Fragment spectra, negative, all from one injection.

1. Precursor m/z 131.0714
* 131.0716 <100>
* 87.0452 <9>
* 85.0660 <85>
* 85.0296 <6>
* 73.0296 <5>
Composition C6H11O3-; not identified further. Likely class: Fatty Acyls.
Peak formulas, by exact mass: 73.0296 C3H5O2- loss of C3H6O; 85.0296 C4H5O2- loss of C2H6O; 85.0660 C5H9O- loss of CH2O2; 87.0452 C4H7O2- loss of C2H4O; 131.0716 precursor

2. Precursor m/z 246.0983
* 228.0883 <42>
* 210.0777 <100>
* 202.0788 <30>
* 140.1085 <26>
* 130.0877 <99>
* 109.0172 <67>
C10H16NO6-; most likely C10H17NO6 as [M-H]-. No structure assigned.
Peak formulas, by exact mass: 109.0172 C5H3NO2-•; 130.0877 C6H12NO2- loss of C4H4O4; 140.1085 C8H14NO- loss of C2H2O5; 210.0777 C10H12NO4- loss of 2 H2O; 228.0883 C10H14NO5- loss of H2O
Ranked candidates for C10H17NO6 [M-H]-: CCC(C)C(NC(=O)CC(O)C(=O)O)C(=O)O, p=0.23; CCC(C)C(NC(=O)C(O)CC(=O)O)C(=O)O (in silico), p=0.05; not listed, p=0.72

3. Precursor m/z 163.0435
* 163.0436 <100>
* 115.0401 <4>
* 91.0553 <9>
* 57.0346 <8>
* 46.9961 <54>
C6H11O3S-; most likely C6H12O3S as [M-H]-. No structure assigned.
Peak formulas, by exact mass: 46.9961 CH3S- loss of C5H8O3; 57.0346 C3H5O- loss of C3H6O2S; 115.0401 C5H7O3- loss of CH4S; 163.0436 precursor

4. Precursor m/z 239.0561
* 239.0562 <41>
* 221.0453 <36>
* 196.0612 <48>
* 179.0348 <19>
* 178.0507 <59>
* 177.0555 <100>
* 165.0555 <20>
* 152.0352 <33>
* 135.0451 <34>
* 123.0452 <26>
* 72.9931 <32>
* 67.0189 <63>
Composition C11H11O6-; not identified further.
Peak formulas, by exact mass: 67.0189 C4H3O- loss of C7H8O5; 72.9931 C2HO3- loss of C9H10O3; 123.0452 C7H7O2- loss of C4H4O4; 135.0451 C8H7O2- loss of C3H4O4; 165.0555 C9H9O3- loss of C2H2O3; 177.0555 C10H9O3- loss of CH2O3; 179.0348 C9H7O4- loss of C2H4O2; 221.0453 C11H9O5- loss of H2O; 239.0562 precursor

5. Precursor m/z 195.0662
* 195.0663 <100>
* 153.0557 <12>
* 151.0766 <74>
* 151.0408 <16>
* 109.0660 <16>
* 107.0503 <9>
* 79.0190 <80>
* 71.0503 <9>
C10H11O4-; most likely C10H12O4 as [M-H]-. No structure assigned.
Peak formulas, by exact mass: 71.0503 C4H7O- loss of C6H4O3; 79.0190 C5H3O- loss of C5H8O3; 107.0503 C7H7O- loss of C3H4O3; 109.0660 C7H9O- loss of C3H2O3; 151.0408 C8H7O3- loss of C2H4O; 151.0766 C9H11O2- loss of CO2; 153.0557 C8H9O3- loss of C2H2O; 195.0663 precursor
Ranked candidates for C10H12O4 [M-H]-: CC(=O)C(C)c1cc(O)c(C)c(=O)o1 (in silico), p=0.09; Cc1oc(=O)cc2c1CC(O)C(C)O2, p=0.06; not listed, p=0.85

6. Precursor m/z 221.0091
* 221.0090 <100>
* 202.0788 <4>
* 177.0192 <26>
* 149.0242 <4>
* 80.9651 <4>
C10H5O6-; most likely C10H6O6 as [M-H]-. No structure assigned.
Peak formulas, by exact mass: 149.0242 C8H5O3- loss of C2O3; 177.0192 C9H5O4- loss of CO2; 221.0090 precursor
Ranked candidates for C10H6O6 [M-H]-: 6,7-dihydroxy-2-oxochromene-3-carboxylic acid, O=C(O)c1cc2cc(O)c(O)cc2oc1=O, p=0.14; 7,8-dihydroxy-2-oxochromene-5-carboxylic acid, O=C(O)c1cc(O)c(O)c2oc(=O)ccc12, p=0.08; 5,7-dihydroxy-4-oxochromene-3-carboxylic acid, O=C(O)c1coc2cc(O)cc(O)c2c1=O, p=0.07; not listed, p=0.71

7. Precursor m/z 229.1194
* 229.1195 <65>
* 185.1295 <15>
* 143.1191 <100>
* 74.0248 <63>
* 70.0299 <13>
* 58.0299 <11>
C10H17N2O4-; most likely C10H18N2O4 as [M-H]-. No structure assigned. Likely class: Carboxylic acids and derivatives.
Peak formulas, by exact mass: 58.0299 C2H4NO- loss of C8H13NO3; 70.0299 C3H4NO- loss of C7H13NO3; 74.0248 C2H4NO2- loss of C8H13NO2; 143.1191 C7H15N2O- loss of C3H2O3; 185.1295 C9H17N2O2- loss of CO2; 229.1195 precursor
Ranked candidates for C10H18N2O4 [M-H]-: 2-[[(2S)-2-acetamido-4-methylpentanoyl]amino]acetic acid, CC(=O)NC(CC(C)C)C(=O)NCC(=O)O, p=0.12; 2-[[(2S,3S)-2-acetamido-3-methylpentanoyl]amino]acetic acid, CCC(C)C(NC(C)=O)C(=O)NCC(=O)O (in silico), p=0.12; not listed, p=0.76

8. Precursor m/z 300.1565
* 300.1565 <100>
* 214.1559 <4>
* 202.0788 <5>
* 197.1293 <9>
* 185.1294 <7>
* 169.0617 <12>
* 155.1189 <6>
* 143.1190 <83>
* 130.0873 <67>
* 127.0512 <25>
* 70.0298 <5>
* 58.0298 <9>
C13H22N3O5-; most likely C13H23N3O5 as [M-H]-. No structure assigned.
Peak formulas, by exact mass: 58.0298 C2H4NO-; 70.0298 C3H4NO-; 127.0512 C5H7N2O2- loss of C8H15NO3; 130.0873 C6H12NO2- loss of C7H10N2O3; 143.1190 C7H15N2O- loss of C6H7NO4; 155.1189 C8H15N2O- loss of C5H7NO4; 169.0617 C7H9N2O3- loss of C6H13NO2; 185.1294 C9H17N2O2- loss of C4H5NO3; 197.1293 C10H17N2O2- loss of C3H5NO3; 214.1559 C10H20N3O2- loss of C3H2O3; 300.1565 precursor
Ranked candidates for C13H23N3O5 [M-H]-: CC(=O)NC(CCC(N)=O)C(=O)NC(CC(C)C)C(=O)O (in silico), p=0.07; CCC(C)C(NC(=O)C(CCC(N)=O)NC(C)=O)C(=O)O (in silico), p=0.04; not listed, p=0.89

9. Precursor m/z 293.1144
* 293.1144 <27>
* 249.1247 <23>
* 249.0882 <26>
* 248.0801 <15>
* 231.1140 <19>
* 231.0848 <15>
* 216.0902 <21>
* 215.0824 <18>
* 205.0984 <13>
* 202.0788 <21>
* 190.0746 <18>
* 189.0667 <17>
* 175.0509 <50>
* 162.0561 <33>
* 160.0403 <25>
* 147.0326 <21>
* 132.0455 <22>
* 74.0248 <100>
C14H17N2O5-; most likely C14H18N2O5 as [M-H]-. No structure assigned.
Peak formulas, by exact mass: 74.0248 C2H4NO2-; 132.0455 C8H6NO- loss of C6H11NO4; 147.0326 C8H5NO2-•; 160.0403 C9H6NO2- loss of C5H11NO3; 162.0561 C9H8NO2- loss of C5H9NO3; 175.0509 C9H7N2O2- loss of C5H10O3; 189.0667 C10H9N2O2- loss of C4H8O3; 190.0746 C10H10N2O2-•; 205.0984 C11H13N2O2- loss of C3H4O3; 215.0824 C12H11N2O2- loss of C2H6O3; 216.0902 C12H12N2O2-•; 231.1140 C13H15N2O2- loss of CH2O3; 248.0801 C12H12N2O4-•; 249.0882 C12H13N2O4- loss of C2H4O; 249.1247 C13H17N2O3- loss of CO2; 293.1144 precursor

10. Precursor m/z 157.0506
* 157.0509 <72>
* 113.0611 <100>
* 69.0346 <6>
C7H9O4-; most likely C7H10O4 as [M-H]-. No structure assigned.
Peak formulas, by exact mass: 69.0346 C4H5O- loss of C3H4O3; 113.0611 C6H9O2- loss of CO2; 157.0509 precursor
Ranked candidates for C7H10O4 [M-H]-: 4,5-dimethyl-2-oxooxolane-3-carboxylic acid, CC1OC(=O)C(C(=O)O)C1C, p=0.10; 2,3-dimethyl-5-oxooxolane-3-carboxylic acid, CC1OC(=O)CC1(C)C(=O)O, p=0.05; 2,4-dimethyl-5-oxotetrahydrofuran-3-carboxylic acid, CC1OC(=O)C(C)C1C(=O)O, p=0.05; 3,5-dimethyl-2-oxooxolane-3-carboxylic acid, CC1CC(C)(C(=O)O)C(=O)O1, p=0.03; not listed, p=0.77

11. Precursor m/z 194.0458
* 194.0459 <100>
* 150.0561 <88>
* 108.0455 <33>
C9H8NO4-; most likely C9H9NO4 as [M-H]-. No structure assigned.
Peak formulas, by exact mass: 108.0455 C6H6NO- loss of C3H2O3; 150.0561 C8H8NO2- loss of CO2; 194.0459 precursor
Ranked candidates for C9H9NO4 [M-H]-: N-Acetyl Mesalazine, CC(=O)Nc1ccc(O)c(C(=O)O)c1, p=0.16; 4-acetamidosalicylic acid, CC(=O)Nc1ccc(C(=O)O)c(O)c1, p=0.09; not listed, p=0.75

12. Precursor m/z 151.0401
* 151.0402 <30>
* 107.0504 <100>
C8H7O3-; most likely C8H8O3 as [M-H]-. No structure assigned.
Peak formulas, by exact mass: 107.0504 C7H7O- loss of CO2; 151.0402 precursor
Ranked candidates for C8H8O3 [M-H]-: 4-hydroxyphenylacetic acid, O=C(O)Cc1ccc(O)cc1, p=0.19; Mandelic acid, O=C(O)C(O)c1ccccc1, p=0.03; not listed, p=0.78

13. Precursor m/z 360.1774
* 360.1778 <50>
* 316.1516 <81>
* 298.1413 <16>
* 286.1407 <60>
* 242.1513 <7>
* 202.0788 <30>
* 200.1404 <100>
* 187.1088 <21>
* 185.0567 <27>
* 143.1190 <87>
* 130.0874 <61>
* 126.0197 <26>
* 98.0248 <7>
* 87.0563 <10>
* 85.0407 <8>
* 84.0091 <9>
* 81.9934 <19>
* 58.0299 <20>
Composition C15H26N3O7-; not identified further.
Peak formulas, by exact mass: 58.0299 C2H4NO-; 81.9934 C3NO2-; 84.0091 C3H2NO2-; 85.0407 C3H5N2O-; 87.0563 C3H7N2O-; 98.0248 C4H4NO2-; 126.0197 C5H4NO3-; 130.0874 C6H12NO2-; 143.1190 C7H15N2O-; 185.0567 C7H9N2O4- loss of C8H17NO3; 187.1088 C8H15N2O3- loss of C7H11NO4; 200.1404 C9H18N3O2- loss of C6H8O5; 242.1513 C11H20N3O3- loss of C4H6O4; 286.1407 C12H20N3O5- loss of C3H6O2; 298.1413 C13H20N3O5- loss of C2H6O2; 316.1516 C13H22N3O6- loss of C2H4O; 360.1778 precursor

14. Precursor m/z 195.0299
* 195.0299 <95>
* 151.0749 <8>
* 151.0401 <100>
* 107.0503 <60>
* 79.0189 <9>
C9H7O5-; most likely C9H8O5 as [M-H]-. No structure assigned.
Peak formulas, by exact mass: 79.0189 C5H3O- loss of C4H4O4; 107.0503 C7H7O- loss of C2O4; 151.0401 C8H7O3- loss of CO2; 195.0299 precursor
Ranked candidates for C9H8O5 [M-H]-: 5-hydroxy-4-methylbenzene-1,3-dicarboxylic acid, Cc1c(O)cc(C(=O)O)cc1C(=O)O, p=0.07; 2-hydroxy-3-methylterephthalic acid, Cc1c(C(=O)O)ccc(C(=O)O)c1O, p=0.05; 4-hydroxy-5-methylisophthalic acid, Cc1cc(C(=O)O)cc(C(=O)O)c1O, p=0.04; Cc1c(O)cc(C=CC(=O)O)oc1=O (in silico), p=0.03; not listed, p=0.81

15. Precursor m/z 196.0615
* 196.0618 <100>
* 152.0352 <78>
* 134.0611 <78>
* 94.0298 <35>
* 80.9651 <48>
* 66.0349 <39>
C9H10NO4-; most likely C9H11NO4 as [M-H]-. No structure assigned.
Peak formulas, by exact mass: 66.0349 C4H4N- loss of C5H6O4; 94.0298 C5H4NO- loss of C4H6O3; 134.0611 C8H8NO- loss of CH2O3; 152.0352 C7H6NO3- loss of C2H4O; 196.0618 precursor
Ranked candidates for C9H11NO4 [M-H]-: CC(O)C1C(=O)N2C(C(=O)O)=CCC12, p=0.06; 2-(2-formylpyrrol-1-yl)-3-hydroxybutanoic acid, CC(O)C(C(=O)O)n1cccc1C=O, p=0.06; not listed, p=0.88

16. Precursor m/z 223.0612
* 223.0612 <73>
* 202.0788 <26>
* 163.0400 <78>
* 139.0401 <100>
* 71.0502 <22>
Composition C11H11O5-; not identified further.
Peak formulas, by exact mass: 71.0502 C4H7O- loss of C7H4O4; 139.0401 C7H7O3- loss of C4H4O2; 163.0400 C9H7O3- loss of C2H4O2; 223.0612 precursor

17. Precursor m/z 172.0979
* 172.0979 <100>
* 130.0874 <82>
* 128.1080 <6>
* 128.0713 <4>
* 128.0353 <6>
C8H14NO3-; most likely C8H15NO3 as [M-H]-. No structure assigned.
Peak formulas, by exact mass: 128.0353 C5H6NO3- loss of C3H8; 128.0713 C6H10NO2- loss of C2H4O; 128.1080 C7H14NO- loss of CO2; 130.0874 C6H12NO2- loss of C2H2O; 172.0979 precursor
Ranked candidates for C8H15NO3 [M-H]-: N-acetyl-l-leucine, CC(=O)NC(CC(C)C)C(=O)O, p=0.31; N-Acetyl-allo-isoleucine, CCC(C)C(NC(C)=O)C(=O)O, p=0.07; N-acetyl-d-norleucine, CCCCC(NC(C)=O)C(=O)O, p=0.04; not listed, p=0.58

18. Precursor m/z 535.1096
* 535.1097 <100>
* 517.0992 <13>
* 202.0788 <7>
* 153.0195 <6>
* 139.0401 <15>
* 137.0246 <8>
Composition C24H23O14-; not identified further.
Peak formulas, by exact mass: 137.0246 C7H5O3-; 139.0401 C7H7O3-; 153.0195 C7H5O4-; 517.0992 C24H21O13- loss of H2O; 535.1097 precursor

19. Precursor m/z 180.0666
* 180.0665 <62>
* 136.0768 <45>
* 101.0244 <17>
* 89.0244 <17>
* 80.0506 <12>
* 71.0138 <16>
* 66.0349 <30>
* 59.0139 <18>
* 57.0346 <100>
Composition C9H10NO3-; not identified further.
Peak formulas, by exact mass: 57.0346 C3H5O- loss of C6H5NO2; 59.0139 C2H3O2- loss of C7H7NO; 66.0349 C4H4N- loss of C5H6O3; 71.0138 C3H3O2- loss of C6H7NO; 80.0506 C5H6N- loss of C4H4O3; 89.0244 C3H5O3- loss of C6H5N; 101.0244 C4H5O3- loss of C5H5N; 136.0768 C8H10NO- loss of CO2; 180.0665 precursor

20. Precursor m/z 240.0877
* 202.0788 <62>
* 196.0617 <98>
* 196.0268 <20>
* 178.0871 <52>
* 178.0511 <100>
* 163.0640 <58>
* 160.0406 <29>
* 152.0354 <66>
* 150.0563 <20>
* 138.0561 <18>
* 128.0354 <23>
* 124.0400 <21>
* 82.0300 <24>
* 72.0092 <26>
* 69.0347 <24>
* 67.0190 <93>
C11H14NO5-; most likely C11H15NO5 as [M-H]-. No structure assigned.
Peak formulas, by exact mass: 67.0190 C4H3O- loss of C7H11NO4; 69.0347 C4H5O- loss of C7H9NO4; 72.0092 C2H2NO2- loss of C9H12O3; 82.0300 C4H4NO- loss of C7H10O4; 124.0400 C6H6NO2- loss of C5H8O3; 128.0354 C5H6NO3- loss of C6H8O2; 138.0561 C7H8NO2- loss of C4H6O3; 150.0563 C8H8NO2- loss of C3H6O3; 152.0354 C7H6NO3- loss of C4H8O2; 160.0406 C9H6NO2- loss of C2H8O3; 163.0640 C9H9NO2-•; 178.0511 C9H8NO3- loss of C2H6O2; 178.0871 C10H12NO2- loss of CH2O3; 196.0617 C9H10NO4- loss of C2H4O
